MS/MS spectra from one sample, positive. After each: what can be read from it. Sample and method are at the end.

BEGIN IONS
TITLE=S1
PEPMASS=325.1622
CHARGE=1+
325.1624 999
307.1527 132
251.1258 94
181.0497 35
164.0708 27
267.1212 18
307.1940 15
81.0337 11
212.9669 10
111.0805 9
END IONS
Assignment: Composition C15H26NaO6+; not identified further. This ion alone may not settle the call. Confidence 0.91. It comes off at 2.6 min.
Annotated peaks: m/z 81.0337 C5H5O+ | m/z 111.0805 C7H11O+ | m/z 251.1258 C12H20NaO4+ (C3H6O2 lost) | m/z 267.1212 C12H20NaO5+ (C3H6O lost) | m/z 307.1527 C15H24NaO5+ (H2O lost) | m/z 325.1624 precursor

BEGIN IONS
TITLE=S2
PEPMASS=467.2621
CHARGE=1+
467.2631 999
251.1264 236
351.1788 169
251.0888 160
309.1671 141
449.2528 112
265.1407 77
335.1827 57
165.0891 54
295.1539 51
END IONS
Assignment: Likely formula C23H40O8 ([M+Na]+, ion C23H40NaO8+). Confidence 0.91. It comes off at 3.3 min.
Annotated peaks: m/z 165.0891 C8H14NaO2+ | m/z 251.0888 C11H16NaO5+ | m/z 251.1264 C12H20NaO4+ | m/z 265.1407 C13H22NaO4+ | m/z 295.1539 C16H23O5+ (C7H17NaO3 lost) | m/z 309.1671 C15H26NaO5+ (C8H14O3 lost) | m/z 335.1827 C17H28NaO5+ (C6H12O3 lost) | m/z 351.1788 C17H28NaO6+ (C6H12O2 lost) | m/z 449.2528 C23H38NaO7+ (H2O lost) | m/z 467.2631 precursor

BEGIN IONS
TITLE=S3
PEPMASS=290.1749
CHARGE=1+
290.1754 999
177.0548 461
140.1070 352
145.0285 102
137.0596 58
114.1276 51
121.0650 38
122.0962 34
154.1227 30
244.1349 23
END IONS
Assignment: Composition C17H24NO3+; not identified further. Class: Cinnamic acids and derivatives. Confidence 1.00. It comes off at 3.5 min.
Annotated peaks: m/z 114.1276 C7H16N+ (C10H8O3 lost) | m/z 121.0650 C8H9O+ (C9H15NO2 lost) | m/z 122.0962 C8H12N+ (C9H12O3 lost) | m/z 137.0596 C8H9O2+ (C9H15NO lost) | m/z 140.1070 C8H14NO+ (C9H10O2 lost) | m/z 145.0285 C9H5O2+ (C8H19NO lost) | m/z 154.1227 C9H16NO+ (C8H8O2 lost) | m/z 177.0548 C10H9O3+ (C7H15N lost) | m/z 290.1754 precursor

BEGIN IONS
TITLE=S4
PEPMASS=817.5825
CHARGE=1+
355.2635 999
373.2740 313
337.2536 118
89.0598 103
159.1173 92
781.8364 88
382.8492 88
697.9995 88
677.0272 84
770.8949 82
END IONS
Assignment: Composition C48H81O10+; not identified further. Confidence 0.97. It comes off at 3.8 min.
Annotated peaks: m/z 159.1173 C12H15+ | m/z 337.2536 C24H33O+ | m/z 355.2635 C24H35O2+ | m/z 373.2740 C24H37O3+

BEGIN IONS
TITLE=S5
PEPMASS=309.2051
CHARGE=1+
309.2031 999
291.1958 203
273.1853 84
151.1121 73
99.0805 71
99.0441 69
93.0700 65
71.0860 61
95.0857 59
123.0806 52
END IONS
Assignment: Level 3: related to FA 18:3;O, with +O -H2 (+13.9793 Da). (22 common, 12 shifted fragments) That gives C18H28O4 ([M+H]+). The formula is firmer than the structure. It comes off at 3.9 min.
Annotated peaks: m/z 71.0860 C5H11+ | m/z 93.0700 C7H9+ | m/z 95.0857 C7H11+ | m/z 99.0805 C6H11O+ | m/z 123.0806 C8H11O+ (C10H18O3 lost) | m/z 151.1121 C10H15O+ (C8H14O3 lost) | m/z 273.1853 C18H25O2+ (2 H2O lost) | m/z 291.1958 C18H27O3+ (H2O lost) | m/z 309.2031 precursor

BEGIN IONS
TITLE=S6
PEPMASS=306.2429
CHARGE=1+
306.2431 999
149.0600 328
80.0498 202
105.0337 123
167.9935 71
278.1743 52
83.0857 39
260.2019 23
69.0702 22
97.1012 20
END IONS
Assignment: Composition C19H32NO2+; not identified further. Confidence 0.99. It comes off at 3.9 min.
Annotated peaks: m/z 69.0702 C5H9+ | m/z 80.0498 C5H6N+ | m/z 83.0857 C6H11+ | m/z 97.1012 C7H13+ | m/z 105.0337 C7H5O+ | m/z 149.0600 C9H9O2+ (C10H23N lost) | m/z 260.2019 C17H26NO+ (C2H6O lost) | m/z 306.2431 precursor

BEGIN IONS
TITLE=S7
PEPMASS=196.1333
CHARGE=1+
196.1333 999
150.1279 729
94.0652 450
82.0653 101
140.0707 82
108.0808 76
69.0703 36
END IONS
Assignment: Composition C11H18NO2+; not identified further. Confidence 0.99. It comes off at 4.2 min.
Annotated peaks: m/z 69.0703 C5H9+ (C6H9NO2 lost) | m/z 82.0653 C5H8N+ (C6H10O2 lost) | m/z 94.0652 C6H8N+ (C5H10O2 lost) | m/z 108.0808 C7H10N+ (C4H8O2 lost) | m/z 140.0707 C7H10NO2+ (C4H8 lost) | m/z 150.1279 C10H16N+ (CH2O2 lost) | m/z 196.1333 precursor

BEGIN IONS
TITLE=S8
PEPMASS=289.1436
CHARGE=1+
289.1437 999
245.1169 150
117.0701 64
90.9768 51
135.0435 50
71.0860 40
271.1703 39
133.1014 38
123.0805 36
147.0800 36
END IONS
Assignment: Composition C17H21O4+; not identified further. Confidence 0.96. It comes off at 4.5 min.
Annotated peaks: m/z 71.0860 C5H11+ | m/z 117.0701 C9H9+ (C8H12O4 lost) | m/z 123.0805 C8H11O+ (C9H10O3 lost) | m/z 133.1014 C10H13+ (C7H8O4 lost) | m/z 135.0435 C8H7O2+ (C9H14O2 lost) | m/z 147.0800 C10H11O+ (C7H10O3 lost) | m/z 245.1169 C15H17O3+ (C2H4O lost) | m/z 289.1437 precursor

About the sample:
Sample origin: Homo sapiens
MS platform: Q Exactive
Extract: ethanol-water (9:1)
Method: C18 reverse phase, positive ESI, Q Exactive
Material: feces swab
Clinical group: Staphylococcus aureus device infection
Time: day 35
Treatment: bacteriophage therapy with antibiotics
Dataset: Bacteriophage
MassIVE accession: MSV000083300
